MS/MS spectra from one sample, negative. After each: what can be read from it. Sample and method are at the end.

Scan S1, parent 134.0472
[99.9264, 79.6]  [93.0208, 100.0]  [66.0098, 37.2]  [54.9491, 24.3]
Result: Composition C5H4N5-; not identified further. Confidence 1.00. RT = 0.6 min CE 30.

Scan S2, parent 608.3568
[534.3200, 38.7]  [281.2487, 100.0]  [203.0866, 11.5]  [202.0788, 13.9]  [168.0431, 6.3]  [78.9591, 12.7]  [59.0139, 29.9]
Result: Tentative composition C29H55NO10P-. Class: Glycerophospholipids. Confidence 0.81. RT = 0.5 min CE 40.
Peak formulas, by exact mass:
- 59.0139 C2H3O2-
- 78.9591 O3P-
- 168.0431 C4H11NO4P-
- 281.2487 C18H33O2-
- 534.3200 C26H49NO8P-

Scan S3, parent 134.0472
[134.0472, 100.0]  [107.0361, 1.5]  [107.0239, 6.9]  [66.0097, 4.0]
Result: Composition C5H4N5-; not identified further. Confidence 1.00. RT = 0.9 min CE 10.
Peak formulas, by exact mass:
- 107.0361 C4H3N4-
- 134.0472 C5H4N5- (precursor)

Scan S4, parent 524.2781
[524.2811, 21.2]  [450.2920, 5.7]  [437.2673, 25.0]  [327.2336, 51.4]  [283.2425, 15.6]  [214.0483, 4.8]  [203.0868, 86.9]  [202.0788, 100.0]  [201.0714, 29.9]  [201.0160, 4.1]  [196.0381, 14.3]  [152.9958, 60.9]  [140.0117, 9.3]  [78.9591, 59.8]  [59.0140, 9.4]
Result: [M-H]- of LPE 22:6, C27H44NO7P (rule-based lipid annotation). RT = 0.6 min CE 40.
Peak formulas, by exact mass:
- 59.0140 C2H3O2-
- 78.9591 O3P-
- 140.0117 C2H7NO4P-
- 152.9958 C3H6O5P-
- 196.0381 C5H11NO5P-
- 201.0160 C4H10O7P-
- 214.0483 C5H13NO6P-
- 283.2425 C21H31-
- 327.2336 C22H31O2-
- 524.2811 C27H43NO7P- (precursor)

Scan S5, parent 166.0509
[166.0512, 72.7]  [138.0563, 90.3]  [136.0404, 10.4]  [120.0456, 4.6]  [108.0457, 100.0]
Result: [M-H]- of Pyridoxal (C8H9NO3); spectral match. Cc1ncc(CO)c(C=O)c1O. RT = 1.0 min CE 40.
Peak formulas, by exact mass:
- 108.0457 C6H6NO-
- 120.0456 C7H6NO-
- 136.0404 C7H6NO2-
- 138.0563 C7H8NO2-
- 166.0512 C8H8NO3- (precursor)

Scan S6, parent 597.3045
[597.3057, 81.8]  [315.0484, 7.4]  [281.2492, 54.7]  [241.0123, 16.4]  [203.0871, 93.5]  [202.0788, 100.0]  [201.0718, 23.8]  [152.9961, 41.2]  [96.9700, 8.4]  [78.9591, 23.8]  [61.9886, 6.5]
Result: Fragments are those of a lysophosphatidylinositol. Mass fits LPI 18:1, C27H51O12P, as [M-H]-. RT = 1.4 min CE 40.
Peak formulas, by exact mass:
- 78.9591 O3P-
- 96.9700 H2O4P-
- 152.9961 C3H6O5P-
- 241.0123 C6H10O8P-
- 281.2492 C18H33O2-
- 315.0484 C9H16O10P-
- 597.3057 C27H50O12P- (precursor)

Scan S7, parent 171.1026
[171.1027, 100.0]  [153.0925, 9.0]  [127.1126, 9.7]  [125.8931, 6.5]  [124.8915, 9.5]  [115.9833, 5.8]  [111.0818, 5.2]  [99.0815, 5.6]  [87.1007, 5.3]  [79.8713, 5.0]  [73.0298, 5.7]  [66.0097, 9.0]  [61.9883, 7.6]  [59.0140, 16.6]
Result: Composition C9H15O3-; not identified further. Confidence 0.92. RT = 0.8 min CE 40.
Peak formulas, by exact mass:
- 59.0140 C2H3O2-
- 73.0298 C3H5O2-
- 99.0815 C6H11O-
- 111.0818 C7H11O-
- 127.1126 C8H15O-
- 153.0925 C9H13O2-
- 171.1027 C9H15O3- (precursor)

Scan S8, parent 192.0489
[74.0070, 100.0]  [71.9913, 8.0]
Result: Ion C10H10NOS-, likely [M-H]- of C10H11NOS; structure open. Class: Benzene and substituted derivatives. Confidence 0.97. RT = 0.6 min CE 40.
Peak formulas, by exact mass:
- 71.9913 C2H2NS-
- 74.0070 C2H4NS-
Candidates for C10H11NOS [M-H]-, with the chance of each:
- 20% N-ethanethioyl-2-phenylacetamide, CC(=S)NC(=O)Cc1ccccc1
- 10% O=C(Cc1ccccc1)NC=CS (in silico)
- 70% something else

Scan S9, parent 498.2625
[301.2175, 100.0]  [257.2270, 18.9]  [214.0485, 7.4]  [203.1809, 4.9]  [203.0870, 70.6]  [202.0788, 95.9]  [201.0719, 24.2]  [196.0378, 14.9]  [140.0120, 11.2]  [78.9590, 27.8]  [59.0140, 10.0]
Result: [M-H]- of LPE 20:5, C25H42NO7P (rule-based lipid annotation). RT = 0.6 min CE 40.
Peak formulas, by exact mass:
- 59.0140 C2H3O2-
- 78.9590 O3P-
- 140.0120 C2H7NO4P-
- 196.0378 C5H11NO5P-
- 203.1809 C15H23-
- 214.0485 C5H13NO6P-
- 257.2270 C19H29-
- 301.2175 C20H29O2-

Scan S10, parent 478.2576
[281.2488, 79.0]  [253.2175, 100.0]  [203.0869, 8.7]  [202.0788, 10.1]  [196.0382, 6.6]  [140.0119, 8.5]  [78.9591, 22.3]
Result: Ion C22H41NO8P-, likely [M-H]- of C22H42NO8P; structure open. Class: Glycerophospholipids. Confidence 0.85. RT = 0.5 min CE 40.
Peak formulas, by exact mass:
- 78.9591 O3P-
- 140.0119 C2H7NO4P-
- 196.0382 C5H11NO5P-
- 253.2175 C16H29O2-
- 281.2488 C18H33O2-
Candidates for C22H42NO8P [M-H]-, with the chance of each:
- 9% CCCCCCC=CCCCCCCCC(=O)OCC(COP(=O)(O)OCCN)OC=O (in silico)
- 6% CCCCCCC=CCCCCCCCC(=O)OC(COC=O)COP(=O)(O)OCCN (in silico)
- 85% something else

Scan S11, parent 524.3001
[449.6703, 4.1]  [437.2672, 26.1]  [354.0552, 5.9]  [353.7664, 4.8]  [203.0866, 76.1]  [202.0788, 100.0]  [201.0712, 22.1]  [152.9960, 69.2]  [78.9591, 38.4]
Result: Composition C24H47NO9P-; not identified further. Confidence 1.00. RT = 1.1 min CE 40.
Peak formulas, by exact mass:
- 78.9591 O3P-
- 152.9960 C3H6O5P-
- 437.2672 C21H42O7P-

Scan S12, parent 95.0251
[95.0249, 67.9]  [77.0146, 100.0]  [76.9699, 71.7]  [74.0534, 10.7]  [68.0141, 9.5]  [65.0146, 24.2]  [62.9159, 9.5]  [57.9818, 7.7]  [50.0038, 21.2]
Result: Ion C4H3N2O-, likely [M-H]- of C4H4N2O; structure open. Confidence 0.93. RT = 1.0 min CE 40.
Peak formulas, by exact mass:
- 50.0038 C3N-
- 65.0146 C3HN2-
- 68.0141 C3H2NO-
- 77.0146 C4HN2-
- 95.0249 C4H3N2O- (precursor)
Candidates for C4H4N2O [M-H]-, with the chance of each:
- 12% 2-(hydroxymethyl)propanedinitrile, N#CC(C#N)CO
- 3% Pyrimidone, Oc1ncccn1
- 85% something else

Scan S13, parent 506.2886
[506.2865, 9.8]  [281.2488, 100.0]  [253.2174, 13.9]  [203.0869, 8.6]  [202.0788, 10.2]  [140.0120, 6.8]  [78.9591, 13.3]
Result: Ion C24H45NO8P-, likely [M-H]- of C24H46NO8P; structure open. Confidence 0.75. RT = 0.5 min CE 40.
Peak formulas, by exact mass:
- 78.9591 O3P-
- 140.0120 C2H7NO4P-
- 253.2174 C16H29O2-
- 281.2488 C18H33O2-
- 506.2865 C24H45NO8P- (precursor)
Candidates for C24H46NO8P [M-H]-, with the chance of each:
- 9% CCCCCCCCC=CCCCCCCCC(=O)OCC(COP(=O)(O)OCCN)OC=O (in silico)
- 8% CCCCCCCCC=CCCCCCCCC(=O)OC(COC=O)COP(=O)(O)OCCN (in silico)
- 83% something else

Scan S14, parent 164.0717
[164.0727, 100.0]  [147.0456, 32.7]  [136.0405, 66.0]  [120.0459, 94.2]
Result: Ion C9H10NO2-, likely [M-H]- of C9H11NO2; structure open. Confidence 0.92. RT = 1.0 min CE 10.
Peak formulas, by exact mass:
- 120.0459 C7H6NO-
- 136.0405 C7H6NO2-
- 147.0456 C9H7O2-
- 164.0727 C9H10NO2- (precursor)

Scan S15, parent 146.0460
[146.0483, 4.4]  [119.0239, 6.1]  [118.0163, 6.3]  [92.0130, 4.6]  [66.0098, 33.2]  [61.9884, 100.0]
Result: Composition C5H8NO4-; not identified further. Confidence 1.00. RT = 1.2 min CE 50.

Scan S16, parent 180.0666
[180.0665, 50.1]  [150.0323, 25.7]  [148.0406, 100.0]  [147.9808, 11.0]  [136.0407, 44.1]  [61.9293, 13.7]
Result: Ion C9H10NO3-, likely [M-H]- of C9H11NO3; structure open. Confidence 0.92. RT = 0.6 min CE 30.
Peak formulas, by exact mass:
- 136.0407 C7H6NO2-
- 148.0406 C8H6NO2-
- 150.0323 C8H6O3-•
- 180.0665 C9H10NO3- (precursor)

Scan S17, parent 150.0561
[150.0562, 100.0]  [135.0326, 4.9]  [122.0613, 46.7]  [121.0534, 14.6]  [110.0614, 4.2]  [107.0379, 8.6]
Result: Composition C8H8NO2-; not identified further. Confidence 1.00. RT = 1.0 min CE 40.
Peak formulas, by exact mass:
- 107.0379 C6H5NO-•
- 121.0534 C7H7NO-•
- 122.0613 C7H8NO-
- 135.0326 C7H5NO2-•
- 150.0562 C8H8NO2- (precursor)

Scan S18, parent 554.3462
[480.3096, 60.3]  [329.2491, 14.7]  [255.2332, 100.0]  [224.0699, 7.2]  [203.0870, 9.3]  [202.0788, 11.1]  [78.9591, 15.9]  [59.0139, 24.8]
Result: Composition C26H53NO9P-; not identified further. Confidence 1.00. RT = 0.5 min CE 40.
Peak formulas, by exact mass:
- 59.0139 C2H3O2-
- 78.9591 O3P-
- 224.0699 C7H15NO5P-
- 255.2332 C16H31O2-
- 480.3096 C23H47NO7P-

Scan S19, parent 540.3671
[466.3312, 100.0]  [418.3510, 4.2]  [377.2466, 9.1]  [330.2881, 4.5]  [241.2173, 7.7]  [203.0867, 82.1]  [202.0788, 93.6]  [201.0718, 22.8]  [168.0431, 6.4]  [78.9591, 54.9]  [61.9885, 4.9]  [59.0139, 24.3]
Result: Formula only (level 4): ion C26H55NO8P-; adduct uncertain. RT = 0.7 min CE 40.
Peak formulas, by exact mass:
- 59.0139 C2H3O2-
- 78.9591 O3P-
- 168.0431 C4H11NO4P-
- 241.2173 C15H29O2-
- 377.2466 C19H38O5P-
- 466.3312 C23H49NO6P-

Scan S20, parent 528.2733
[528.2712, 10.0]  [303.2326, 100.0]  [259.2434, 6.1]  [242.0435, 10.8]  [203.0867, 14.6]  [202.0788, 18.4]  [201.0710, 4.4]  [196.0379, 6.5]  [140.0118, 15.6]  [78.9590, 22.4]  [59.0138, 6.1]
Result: Ion C26H43NO8P-, likely [M-H]- of C26H44NO8P; structure open. Confidence 0.86. RT = 0.5 min CE 40.
Peak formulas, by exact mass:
- 59.0138 C2H3O2-
- 78.9590 O3P-
- 140.0118 C2H7NO4P-
- 196.0379 C5H11NO5P-
- 242.0435 C6H13NO7P-
- 259.2434 C19H31-
- 303.2326 C20H31O2-
- 528.2712 C26H43NO8P- (precursor)
Candidates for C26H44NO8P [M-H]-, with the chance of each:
- 12% CCCCCC=CCC=CCC=CCC=CCCCC(=O)OC(COC=O)COP(=O)(O)OCCN (in silico)
- 6% CCCCCC=CCC=CCC=CCC=CCCCC(=O)OCC(COP(=O)(O)OCCN)OC=O (in silico)
- 82% something else

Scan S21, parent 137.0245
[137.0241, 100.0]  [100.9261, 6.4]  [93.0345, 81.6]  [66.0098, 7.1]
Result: Ion C7H5O3-, likely [M-H]- of C7H6O3; structure open. Confidence 0.98. RT = 0.7 min CE 20.
Peak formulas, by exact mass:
- 93.0345 C6H5O-
- 137.0241 C7H5O3- (precursor)
Candidates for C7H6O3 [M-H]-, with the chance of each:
- 36% Salicylic acid, O=C(O)c1ccccc1O
- 3% 4-Hydroxybenzoic acid, O=C(O)c1ccc(O)cc1
- 61% something else

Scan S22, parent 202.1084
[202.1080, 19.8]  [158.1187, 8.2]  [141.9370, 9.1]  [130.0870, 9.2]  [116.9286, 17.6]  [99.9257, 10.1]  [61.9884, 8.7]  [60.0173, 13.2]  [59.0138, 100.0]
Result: Composition C9H16NO4-; not identified further. Confidence 0.99. RT = 1.4 min CE 50.
Peak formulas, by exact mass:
- 59.0138 C2H3O2-
- 130.0870 C6H12NO2-
- 158.1187 C8H16NO2-
- 202.1080 C9H16NO4- (precursor)

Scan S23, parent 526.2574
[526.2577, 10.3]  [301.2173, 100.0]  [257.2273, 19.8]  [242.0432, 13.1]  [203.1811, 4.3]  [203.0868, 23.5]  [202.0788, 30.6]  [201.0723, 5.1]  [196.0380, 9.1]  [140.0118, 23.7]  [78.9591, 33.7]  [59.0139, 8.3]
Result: Ion C26H41NO8P-, likely [M-H]- of C26H42NO8P; structure open. Class: Glycerophospholipids. Confidence 0.82. RT = 0.5 min CE 40.
Peak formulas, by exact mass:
- 59.0139 C2H3O2-
- 78.9591 O3P-
- 140.0118 C2H7NO4P-
- 196.0380 C5H11NO5P-
- 203.1811 C15H23-
- 242.0432 C6H13NO7P-
- 257.2273 C19H29-
- 301.2173 C20H29O2-
- 526.2577 C26H41NO8P- (precursor)
Candidates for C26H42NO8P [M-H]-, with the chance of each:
- 9% CCC=CCC=CCC=CCC=CCC=CCCCC(=O)OC(COC=O)COP(=O)(O)OCCN (in silico)
- 7% CCC=CCC=CCC=CCC=CCC=CCCCC(=O)OCC(COP(=O)(O)OCCN)OC=O (in silico)
- 84% something else

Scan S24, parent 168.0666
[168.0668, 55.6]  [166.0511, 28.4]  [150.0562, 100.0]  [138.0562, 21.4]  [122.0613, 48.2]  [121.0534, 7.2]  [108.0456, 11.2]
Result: [M-H]- of pyridoxine (C8H11NO3); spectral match. OCc1c(CO)cnc(C)c1O A positional isomer or stereoisomer could give the same spectrum. RT = 1.0 min CE 30.
Peak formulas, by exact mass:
- 108.0456 C6H6NO-
- 122.0613 C7H8NO-
- 138.0562 C7H8NO2-
- 150.0562 C8H8NO2-
- 168.0668 C8H10NO3- (precursor)

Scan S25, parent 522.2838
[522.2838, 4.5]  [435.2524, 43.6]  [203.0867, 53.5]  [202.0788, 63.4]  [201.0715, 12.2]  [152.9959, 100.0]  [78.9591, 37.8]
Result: Lipid LPS 18:1 (C24H46NO9P, [M-H]-); chains and positions are not fixed. Confidence 0.93. RT = 1.3 min CE 40.
Peak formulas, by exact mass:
- 78.9591 O3P-
- 152.9959 C3H6O5P-
- 435.2524 C21H40O7P-
- 522.2838 C24H45NO9P- (precursor)

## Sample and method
Acquired on: Thermo Orbitrap Exploris 120
Preparation in this study: Cells extracted with cold 80% methanol, sonicated, dried and reconstituted. HILIC (Z-HILIC) LC with Orbitrap Exploris 120, negative ESI, full scan m/z 70-1050 at 120000 resolution, data-dependent MS2.
Run type: pooled QC
Sample metadata: chromatography: HILIC; Atlantis Premier BEH Z-HILIC Column (2.1 × 100 mm, 1.7 μm); material: Tumor cells
Study: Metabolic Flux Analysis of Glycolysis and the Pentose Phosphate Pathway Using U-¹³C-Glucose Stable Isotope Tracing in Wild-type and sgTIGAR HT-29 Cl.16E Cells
